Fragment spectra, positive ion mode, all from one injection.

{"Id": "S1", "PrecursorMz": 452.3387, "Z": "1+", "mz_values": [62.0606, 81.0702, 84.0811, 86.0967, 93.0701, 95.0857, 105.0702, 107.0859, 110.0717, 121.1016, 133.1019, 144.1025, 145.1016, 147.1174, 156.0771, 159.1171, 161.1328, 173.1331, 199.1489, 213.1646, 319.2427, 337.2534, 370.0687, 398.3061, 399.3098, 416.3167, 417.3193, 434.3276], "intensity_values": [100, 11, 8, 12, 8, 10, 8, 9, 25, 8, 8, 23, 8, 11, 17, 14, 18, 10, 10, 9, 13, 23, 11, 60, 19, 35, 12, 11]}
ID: Ion C26H46NO5+, likely [M+H]+ of C26H45NO5; structure open. Retention time: 3.3 min.
Possible structures for C26H45NO5 [M+H]+ (probability): CC(CCC(=O)OCCN)C1CCC2C3C(O)C(O)C4CC(O)CCC4(C)C3CCC12C (in silico): 0.15 | CC(CCC(=O)NCCO)C1CCC2C3C(O)C(O)C4CC(O)CCC4(C)C3CCC12C (in silico): 0.06 | none of these: 0.79

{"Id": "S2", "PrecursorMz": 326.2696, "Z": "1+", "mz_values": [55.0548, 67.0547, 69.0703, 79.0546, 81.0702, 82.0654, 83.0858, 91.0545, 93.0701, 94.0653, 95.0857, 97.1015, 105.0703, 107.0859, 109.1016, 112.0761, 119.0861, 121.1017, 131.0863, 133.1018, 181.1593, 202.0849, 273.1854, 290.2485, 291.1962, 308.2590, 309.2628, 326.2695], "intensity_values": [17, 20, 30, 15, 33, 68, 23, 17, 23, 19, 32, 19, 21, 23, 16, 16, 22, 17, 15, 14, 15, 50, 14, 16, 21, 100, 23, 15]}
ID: The ion is C19H36NO3+. Retention time: 3.3 min.

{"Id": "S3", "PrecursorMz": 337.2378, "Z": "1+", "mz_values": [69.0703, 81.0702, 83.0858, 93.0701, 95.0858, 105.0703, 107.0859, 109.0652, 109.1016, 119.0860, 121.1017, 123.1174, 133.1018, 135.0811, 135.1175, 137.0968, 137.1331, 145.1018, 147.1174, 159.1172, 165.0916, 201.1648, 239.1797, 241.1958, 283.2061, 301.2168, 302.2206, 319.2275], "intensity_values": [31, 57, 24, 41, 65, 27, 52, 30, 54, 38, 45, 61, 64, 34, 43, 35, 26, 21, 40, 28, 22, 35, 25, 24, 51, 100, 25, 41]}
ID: The ion is C20H33O4+. Retention time: 3.3 min.

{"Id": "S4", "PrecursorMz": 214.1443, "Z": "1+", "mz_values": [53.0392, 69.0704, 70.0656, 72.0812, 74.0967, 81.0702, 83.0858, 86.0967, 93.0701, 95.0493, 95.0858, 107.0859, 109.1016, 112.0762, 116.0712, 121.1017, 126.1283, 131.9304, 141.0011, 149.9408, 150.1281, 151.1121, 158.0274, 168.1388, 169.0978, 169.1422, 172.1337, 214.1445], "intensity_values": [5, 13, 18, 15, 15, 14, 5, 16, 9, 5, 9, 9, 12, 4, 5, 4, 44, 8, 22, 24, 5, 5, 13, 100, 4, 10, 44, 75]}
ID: Ion C11H20NO3+, likely [M+H]+ of C11H19NO3; structure open. Retention time: 3.4 min.
Possible structures for C11H19NO3 [M+H]+ (probability): 4-methyl-2-[[(Z)-4-oxopent-2-en-2-yl]amino]pentanoic acid, CC(=O)C=C(C)NC(CC(C)C)C(=O)O: 0.15 | CCC(C)C(NC(C)=CC(C)=O)C(=O)O (in silico): 0.11 | 3-acetamido-5-methyloct-2-enoic acid, CCCC(C)CC(=CC(=O)O)NC(C)=O: 0.05 | none of these: 0.69

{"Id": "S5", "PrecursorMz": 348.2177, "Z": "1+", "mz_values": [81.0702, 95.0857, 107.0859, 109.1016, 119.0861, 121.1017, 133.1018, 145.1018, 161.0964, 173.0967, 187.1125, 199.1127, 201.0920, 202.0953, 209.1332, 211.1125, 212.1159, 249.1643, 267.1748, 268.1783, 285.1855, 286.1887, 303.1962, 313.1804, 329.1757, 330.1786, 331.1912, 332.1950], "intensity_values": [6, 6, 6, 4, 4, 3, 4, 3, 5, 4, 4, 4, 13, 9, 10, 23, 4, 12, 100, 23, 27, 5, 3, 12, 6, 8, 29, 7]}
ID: Ion C20H30NO4+, likely [M+NH4]+ of C20H26O4; structure open. Retention time: 3.4 min.
Possible structures for C20H26O4 [M+NH4]+ (probability): 15-Hydroxy-7-oxodehydroabietic acid, CC(C)(O)c1ccc2c(c1)C(=O)CC1C(C)(C(=O)O)CCCC21C: 0.12 | C=C1C(=O)C23CCC4C(C)(C(=O)O)CCCC4(C)C2=CCC1(O)C3: 0.05 | C=C1C(=O)C23CCC4C5(C)CCCC4(OC5=O)C2(C)CCC1(O)C3: 0.04 | none of these: 0.79

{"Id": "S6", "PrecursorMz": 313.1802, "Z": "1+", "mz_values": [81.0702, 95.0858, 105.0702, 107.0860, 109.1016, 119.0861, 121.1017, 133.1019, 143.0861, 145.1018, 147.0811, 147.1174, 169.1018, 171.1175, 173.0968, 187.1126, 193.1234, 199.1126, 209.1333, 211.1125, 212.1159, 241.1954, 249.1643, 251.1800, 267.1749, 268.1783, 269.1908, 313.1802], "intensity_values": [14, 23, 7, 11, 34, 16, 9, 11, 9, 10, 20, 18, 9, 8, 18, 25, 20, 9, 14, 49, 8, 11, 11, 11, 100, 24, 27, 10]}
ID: The ion is C20H25O3+. Retention time: 3.4 min.

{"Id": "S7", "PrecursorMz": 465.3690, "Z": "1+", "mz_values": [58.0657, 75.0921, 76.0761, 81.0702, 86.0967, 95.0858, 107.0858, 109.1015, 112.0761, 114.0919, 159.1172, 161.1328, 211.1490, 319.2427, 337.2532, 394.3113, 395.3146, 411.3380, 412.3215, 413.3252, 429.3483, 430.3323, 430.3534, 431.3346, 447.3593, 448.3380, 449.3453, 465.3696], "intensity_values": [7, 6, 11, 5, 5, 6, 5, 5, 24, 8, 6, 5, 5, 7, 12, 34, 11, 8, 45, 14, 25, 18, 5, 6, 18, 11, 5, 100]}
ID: C27H48N2O4, [M+H]+: 1,3-diaminopropane-CA or an isomer (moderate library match). CC(CCC(=O)NCCCN)C1CCC2C3C(O)CC4CC(O)CCC4(C)C3CC(O)C12C. Retention time: 3.4 min.

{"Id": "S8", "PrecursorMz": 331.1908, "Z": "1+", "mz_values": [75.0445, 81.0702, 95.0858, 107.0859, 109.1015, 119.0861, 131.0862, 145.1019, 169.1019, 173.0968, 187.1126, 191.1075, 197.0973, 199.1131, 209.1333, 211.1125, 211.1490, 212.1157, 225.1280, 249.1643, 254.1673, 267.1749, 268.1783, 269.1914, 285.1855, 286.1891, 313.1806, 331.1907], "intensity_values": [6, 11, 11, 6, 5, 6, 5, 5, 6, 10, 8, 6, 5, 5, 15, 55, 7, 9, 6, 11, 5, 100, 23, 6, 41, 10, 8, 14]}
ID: The ion is C20H27O4+. Retention time: 3.4 min.

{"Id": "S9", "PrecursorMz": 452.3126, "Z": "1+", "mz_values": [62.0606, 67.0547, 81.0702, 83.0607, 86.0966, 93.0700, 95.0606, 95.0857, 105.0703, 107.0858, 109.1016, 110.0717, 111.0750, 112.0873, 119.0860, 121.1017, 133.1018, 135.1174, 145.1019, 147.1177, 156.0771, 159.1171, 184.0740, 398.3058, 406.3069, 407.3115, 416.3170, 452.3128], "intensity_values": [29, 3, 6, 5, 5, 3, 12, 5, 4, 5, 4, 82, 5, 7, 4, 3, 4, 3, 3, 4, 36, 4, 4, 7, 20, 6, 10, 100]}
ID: Ion C24H42N3O5+, likely [M+H]+ of C24H41N3O5; structure open. Retention time: 3.4 min.
Possible structures for C24H41N3O5 [M+H]+ (probability): O=C(O)CCCCCCCCCCCCCCCCC(=O)NC(Cc1cnc[nH]1)C(=O)O (in silico): 0.14 | O=C(CCCCCCCC1OC1CCCCCCCCO)NC(Cc1cnc[nH]1)C(=O)O (in silico): 0.05 | none of these: 0.81

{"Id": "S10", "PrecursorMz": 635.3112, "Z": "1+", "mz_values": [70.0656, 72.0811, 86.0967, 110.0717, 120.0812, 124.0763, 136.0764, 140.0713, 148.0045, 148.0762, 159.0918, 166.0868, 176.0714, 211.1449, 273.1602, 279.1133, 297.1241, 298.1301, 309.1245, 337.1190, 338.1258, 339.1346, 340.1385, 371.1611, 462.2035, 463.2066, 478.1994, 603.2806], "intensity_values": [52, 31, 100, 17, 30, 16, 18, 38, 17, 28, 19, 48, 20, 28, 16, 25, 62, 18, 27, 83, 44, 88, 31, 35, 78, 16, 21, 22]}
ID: Ion C34H43N4O8+, likely [M+H]+ of C34H42N4O8; structure open. Likely class: Tetrapyrroles and derivatives. Retention time: 3.4 min.
Possible structures for C34H42N4O8 [M+H]+ (probability): CCC1=C(C)C(Cc2[nH]c(C3c4[nH]c(CC5NC(=O)C(C)=C5CCO)c(C)c4C(=O)C3C(=O)OC)c(CCC(=O)O)c2C)NC1=O (in silico): 0.12 | none of these: 0.88

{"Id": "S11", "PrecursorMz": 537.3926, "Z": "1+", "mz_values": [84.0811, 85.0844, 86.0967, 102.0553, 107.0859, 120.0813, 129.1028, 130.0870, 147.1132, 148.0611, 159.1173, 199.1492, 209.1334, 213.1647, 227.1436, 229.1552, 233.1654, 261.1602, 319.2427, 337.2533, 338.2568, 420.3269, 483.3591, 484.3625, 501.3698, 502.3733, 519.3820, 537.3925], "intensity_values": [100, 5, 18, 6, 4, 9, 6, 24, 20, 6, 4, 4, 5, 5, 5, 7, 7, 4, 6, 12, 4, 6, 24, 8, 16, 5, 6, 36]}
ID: Level 3: C30H52N2O6 | [M+H]+ | Lys-CA or isomer | CC(CCC(=O)NC(CCCCN)C(=O)O)C1CCC2C3C(O)CC4CC(O)CCC4(C)C3CC(O)C12C Ambiguous: Lys-bMCA (CC(CCC(=O)NC(CCCCN)C(=O)O)C1CCC2C3C(O)C(O)C4CC(O)CCC4(C)C3CCC12C) fits too. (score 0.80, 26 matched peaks). Retention time: 3.4 min.

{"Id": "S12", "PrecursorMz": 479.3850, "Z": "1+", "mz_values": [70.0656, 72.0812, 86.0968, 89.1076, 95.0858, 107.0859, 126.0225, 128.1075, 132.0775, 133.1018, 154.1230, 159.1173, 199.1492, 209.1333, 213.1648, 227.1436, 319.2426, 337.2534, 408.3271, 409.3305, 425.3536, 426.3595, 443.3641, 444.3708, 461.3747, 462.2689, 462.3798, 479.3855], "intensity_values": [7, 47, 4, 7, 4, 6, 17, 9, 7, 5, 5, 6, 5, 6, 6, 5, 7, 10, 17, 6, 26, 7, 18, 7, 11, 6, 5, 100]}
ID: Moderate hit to Putrescine-CA, CC(CCC(=O)NCCCCN)C1CCC2C3C(O)CC4CC(O)CCC4(C)C3CC(O)C12C; C28H50N2O4 as [M+H]+. The formula is firmer than the structure. Retention time: 3.4 min.

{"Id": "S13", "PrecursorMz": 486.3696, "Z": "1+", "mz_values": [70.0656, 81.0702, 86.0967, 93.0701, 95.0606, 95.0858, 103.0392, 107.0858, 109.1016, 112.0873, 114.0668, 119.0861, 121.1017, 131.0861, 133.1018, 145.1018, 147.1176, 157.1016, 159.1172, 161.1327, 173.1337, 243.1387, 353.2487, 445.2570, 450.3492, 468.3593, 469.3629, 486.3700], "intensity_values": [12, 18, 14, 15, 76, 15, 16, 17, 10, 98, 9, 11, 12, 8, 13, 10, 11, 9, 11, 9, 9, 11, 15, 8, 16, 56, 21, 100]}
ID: Ion C29H48N3O3+, likely [M+H]+ of C29H47N3O3; structure open. Likely class: Steroids and steroid derivatives. Retention time: 3.5 min.

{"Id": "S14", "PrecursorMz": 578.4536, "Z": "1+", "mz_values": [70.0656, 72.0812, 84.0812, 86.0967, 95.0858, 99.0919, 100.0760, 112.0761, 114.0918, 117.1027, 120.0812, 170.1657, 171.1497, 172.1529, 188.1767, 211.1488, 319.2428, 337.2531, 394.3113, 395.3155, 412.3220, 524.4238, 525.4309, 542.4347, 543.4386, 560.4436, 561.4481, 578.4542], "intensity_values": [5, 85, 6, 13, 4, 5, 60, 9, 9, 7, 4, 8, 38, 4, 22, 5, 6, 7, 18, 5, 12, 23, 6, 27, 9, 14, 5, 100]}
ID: Ion C33H60N3O5+, likely [M+H]+ of C33H59N3O5; structure open. Likely class: Steroids and steroid derivatives. Retention time: 3.5 min.
Possible structures for C33H59N3O5 [M+H]+ (probability): N-acetyl-spermidine-CA, CC(=O)NCCCCNCCCNC(=O)CCC(C)C1CCC2C3C(O)CC4CC(O)CCC4(C)C3CC(O)C12C: 0.11 | CC(=O)NCCCNCCCCNC(=O)CCC(C)C1CCC2C3C(O)CC4CC(O)CCC4(C)C3CC(O)C12C (in silico): 0.09 | CC(=O)NCCCCNCCCNC(=O)CCC(C)C1CCC2C3C(O)C(O)C4CC(O)CCC4(C)C3CCC12C: 0.09 | none of these: 0.71

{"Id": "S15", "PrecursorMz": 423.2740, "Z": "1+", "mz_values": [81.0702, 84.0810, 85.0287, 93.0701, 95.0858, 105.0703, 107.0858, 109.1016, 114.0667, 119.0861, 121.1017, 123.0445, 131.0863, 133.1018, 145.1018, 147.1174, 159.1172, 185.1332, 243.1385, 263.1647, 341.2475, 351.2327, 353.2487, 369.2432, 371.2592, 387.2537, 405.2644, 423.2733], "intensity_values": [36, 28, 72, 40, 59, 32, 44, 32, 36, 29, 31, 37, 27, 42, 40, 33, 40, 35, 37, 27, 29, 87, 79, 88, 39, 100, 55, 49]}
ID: The ion is best explained as C24H39O6+. Retention time: 3.5 min.

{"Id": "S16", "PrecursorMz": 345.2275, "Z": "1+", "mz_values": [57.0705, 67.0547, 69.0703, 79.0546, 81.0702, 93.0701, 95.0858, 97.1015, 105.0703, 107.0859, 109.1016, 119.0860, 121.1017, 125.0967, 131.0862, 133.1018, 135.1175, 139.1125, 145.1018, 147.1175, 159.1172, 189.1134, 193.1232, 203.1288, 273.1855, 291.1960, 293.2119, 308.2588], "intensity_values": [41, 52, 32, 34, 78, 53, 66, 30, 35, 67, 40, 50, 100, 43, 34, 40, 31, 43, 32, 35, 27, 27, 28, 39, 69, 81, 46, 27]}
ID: Ion C18H33O6+, likely [M+H]+ of C18H32O6; structure open. Retention time: 3.5 min.
Possible structures for C18H32O6 [M+H]+ (probability): delta14-9-PhytoF, CCC(O)C=CC(O)C1CC(O)C(CCCCCCCC(=O)O)O1: 0.13 | FA 18:2+4O, CCC(O)C1CC(O)C(C=CC(O)CCCCCCCC(=O)O)O1: 0.08 | delta10-13-PhytoF, CCC1OC(C(O)C=CC(O)CCCCCCCC(=O)O)CC1O: 0.06 | delta14-10-PhytoF, CCC(O)C=CC1OC(C(O)CCCCCCCC(=O)O)CC1O: 0.04 | none of these: 0.69

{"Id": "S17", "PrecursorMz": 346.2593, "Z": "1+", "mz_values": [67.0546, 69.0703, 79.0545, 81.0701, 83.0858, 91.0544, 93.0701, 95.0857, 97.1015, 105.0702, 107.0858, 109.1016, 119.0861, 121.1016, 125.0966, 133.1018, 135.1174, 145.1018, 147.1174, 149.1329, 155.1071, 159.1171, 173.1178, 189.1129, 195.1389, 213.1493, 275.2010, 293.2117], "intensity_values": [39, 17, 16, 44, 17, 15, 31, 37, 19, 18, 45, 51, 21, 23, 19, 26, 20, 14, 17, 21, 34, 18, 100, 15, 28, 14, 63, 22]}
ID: Ion C18H36NO5+, likely [M+NH4]+ of C18H32O5; structure open. Likely class: Fatty Acyls. Retention time: 3.5 min.

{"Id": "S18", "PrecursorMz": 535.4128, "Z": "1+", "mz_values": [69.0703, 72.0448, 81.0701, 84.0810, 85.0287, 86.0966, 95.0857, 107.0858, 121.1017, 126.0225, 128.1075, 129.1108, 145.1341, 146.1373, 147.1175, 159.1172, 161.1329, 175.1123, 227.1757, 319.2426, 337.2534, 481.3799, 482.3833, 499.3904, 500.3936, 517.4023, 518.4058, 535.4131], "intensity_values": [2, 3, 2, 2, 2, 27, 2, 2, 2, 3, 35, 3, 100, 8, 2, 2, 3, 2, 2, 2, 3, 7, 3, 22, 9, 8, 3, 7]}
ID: Ion C31H55N2O5+, likely [M+H]+ of C31H54N2O5; structure open. Likely class: Steroids and steroid derivatives. Retention time: 3.6 min.
Possible structures for C31H54N2O5 [M+H]+ (probability): CC(=O)NCCCCCNC(=O)CCC(C)C1CCC2C3C(O)C(O)C4CC(O)CCC4(C)C3CCC12C (in silico): 0.20 | none of these: 0.80

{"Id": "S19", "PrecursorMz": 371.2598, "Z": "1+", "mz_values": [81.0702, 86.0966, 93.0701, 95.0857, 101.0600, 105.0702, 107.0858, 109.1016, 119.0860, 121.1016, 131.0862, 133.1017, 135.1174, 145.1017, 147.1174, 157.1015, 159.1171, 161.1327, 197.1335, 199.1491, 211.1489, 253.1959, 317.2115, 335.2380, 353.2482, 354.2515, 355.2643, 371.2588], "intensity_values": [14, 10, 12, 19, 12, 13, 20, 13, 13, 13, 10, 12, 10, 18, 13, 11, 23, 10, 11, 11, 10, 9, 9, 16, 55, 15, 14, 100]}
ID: Precursor ion composition C24H35O3+; no structure assigned. Retention time: 3.6 min.

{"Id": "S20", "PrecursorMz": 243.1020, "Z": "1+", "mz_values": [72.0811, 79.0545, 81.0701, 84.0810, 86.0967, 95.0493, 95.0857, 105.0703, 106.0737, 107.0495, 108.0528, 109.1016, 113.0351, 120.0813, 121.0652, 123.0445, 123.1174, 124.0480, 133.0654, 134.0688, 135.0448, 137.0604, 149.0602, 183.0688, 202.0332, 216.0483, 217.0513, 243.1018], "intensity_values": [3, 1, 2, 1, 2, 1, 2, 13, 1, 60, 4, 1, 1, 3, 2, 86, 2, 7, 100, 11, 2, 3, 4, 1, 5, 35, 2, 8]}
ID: Level 2: Equol | C15H14O3 | [M+H]+ | Oc1ccc(C2COc3cc(O)ccc3C2)cc1. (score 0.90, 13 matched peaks). Retention time: 3.6 min.

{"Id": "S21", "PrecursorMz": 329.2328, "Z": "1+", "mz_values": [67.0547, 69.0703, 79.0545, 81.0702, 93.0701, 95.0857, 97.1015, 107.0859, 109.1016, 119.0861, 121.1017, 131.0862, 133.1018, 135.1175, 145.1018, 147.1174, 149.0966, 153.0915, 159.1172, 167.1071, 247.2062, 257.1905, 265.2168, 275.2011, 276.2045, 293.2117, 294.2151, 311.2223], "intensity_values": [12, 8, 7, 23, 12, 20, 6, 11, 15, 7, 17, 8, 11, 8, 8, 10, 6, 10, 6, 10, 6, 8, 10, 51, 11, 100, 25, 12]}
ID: The ion is C18H33O5+. Likely class: Fatty Acyls. Retention time: 3.6 min.

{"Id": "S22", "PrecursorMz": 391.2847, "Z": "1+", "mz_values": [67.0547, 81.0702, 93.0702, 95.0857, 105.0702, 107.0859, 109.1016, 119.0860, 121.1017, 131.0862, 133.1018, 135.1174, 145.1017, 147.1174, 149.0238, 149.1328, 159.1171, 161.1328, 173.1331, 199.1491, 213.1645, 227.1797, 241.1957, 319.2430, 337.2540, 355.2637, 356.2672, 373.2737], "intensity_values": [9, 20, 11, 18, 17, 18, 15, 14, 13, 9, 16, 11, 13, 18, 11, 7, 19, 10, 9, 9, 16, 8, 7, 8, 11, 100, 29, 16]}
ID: Ion C24H39O4+, likely [M+H]+ of C24H38O4; structure open. Likely class: Steroids and steroid derivatives. Retention time: 3.6 min.
Possible structures for C24H38O4 [M+H]+ (probability): 3beta,6beta-Dihydroxychol-4-en-24-oic Acid, CC(CCC(=O)O)C1CCC2C3CC(O)C4=CC(O)CCC4(C)C3CCC12C: 0.06 | 3beta,7beta-Dihydroxychol-5-en-24-oic Acid, CC(CCC(=O)O)C1CCC2C3C(O)C=C4CC(O)CCC4(C)C3CCC12C: 0.06 | none of these: 0.88

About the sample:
Source: Mus musculus
Mass spectrometer: Q-Exactive
Study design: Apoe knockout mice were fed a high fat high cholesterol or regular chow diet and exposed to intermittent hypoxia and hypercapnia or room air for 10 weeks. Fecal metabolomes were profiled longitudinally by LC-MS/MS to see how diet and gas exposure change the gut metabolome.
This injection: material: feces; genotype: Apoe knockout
Title: ApoEKO IHC mousegut
Repository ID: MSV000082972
